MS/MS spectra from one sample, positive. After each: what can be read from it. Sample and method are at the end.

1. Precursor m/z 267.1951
57.070:28[C4H9+] 69.070:15[C5H9+] 83.086:29[C6H11+] 97.101:50[C7H13+] 101.024:61[C4H5O3+] 109.101:9[C8H13+] 111.117:17[C8H15+] 119.086:17[C9H11+] 133.101:19[C10H13+] 137.096:12[C9H13O+] 151.112:19[C10H15O+] 161.097:10 179.107:59[C11H15O2+ loss of C5H12O] 193.123:46[C12H17O2+ loss of C4H10O] 197.118:36[C11H17O3+ loss of C5H10] 211.133:21[C12H19O3+ loss of C4H8] 221.190:13[C15H25O+ loss of CH2O2] 225.128:9 249.128:10 249.185:13[C16H25O2+ loss of H2O] 253.086:21 267.196:100[C16H27O3+ precursor]
Annotation: Ion formula probably C16H27O3+. Observed at 18.5 min.

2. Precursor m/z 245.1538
129.070:4 143.086:100[C11H11+] 145.101:4[C11H13+] 147.117:7[C11H15+ loss of C5H6O2] 155.086:15[C12H11+ loss of C4H10O2] 157.101:19[C12H13+ loss of C4H8O2] 159.117:5[C12H15+ loss of C4H6O2] 161.096:14[C11H13O+ loss of C5H8O] 171.117:9[C13H15+ loss of C3H6O2] 175.112:6[C12H15O+ loss of C4H6O] 181.101:9[C14H13+ loss of C2H8O2] 185.133:24[C14H17+ loss of C2H4O2] 189.128:8[C13H17O+ loss of C3H4O] 199.112:9[C14H15O+ loss of C2H6O] 199.149:9[C15H19+ loss of CH2O2] 201.164:5[C15H21+ loss of CO2] 203.143:8[C14H19O+ loss of C2H2O] 213.128:6[C15H17O+ loss of CH4O] 217.159:5[C15H21O+ loss of CO] 227.144:9[C16H19O+ loss of H2O] 227.180:13 245.153:39[C16H21O2+ precursor]
Annotation: Composition C16H21O2+; not identified further. Observed at 18.6 min.

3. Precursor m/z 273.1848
121.101:2 143.086:3 145.101:2 157.101:8[C12H13+] 169.101:5[C13H13+] 171.117:3 185.133:6[C14H17+ loss of C4H8O2] 189.128:6[C13H17O+ loss of C5H8O] 195.117:24[C15H15+ loss of C3H10O2] 197.133:5[C15H17+ loss of C3H8O2] 213.128:51[C15H17O+ loss of C3H8O] 213.164:4[C16H21+ loss of C2H4O2] 217.122:3 223.112:2 227.145:3 227.180:100[C17H23+ loss of CH2O2] 237.164:2 243.175:4 245.190:6[C17H25O+ loss of CO] 255.138:6 255.175:17[C18H23O+ loss of H2O] 273.184:59[C18H25O2+ precursor]
Annotation: Composition C18H25O2+; not identified further. Observed at 18.6 min.

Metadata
Mass spectrometer: Q Exactive HF
Sample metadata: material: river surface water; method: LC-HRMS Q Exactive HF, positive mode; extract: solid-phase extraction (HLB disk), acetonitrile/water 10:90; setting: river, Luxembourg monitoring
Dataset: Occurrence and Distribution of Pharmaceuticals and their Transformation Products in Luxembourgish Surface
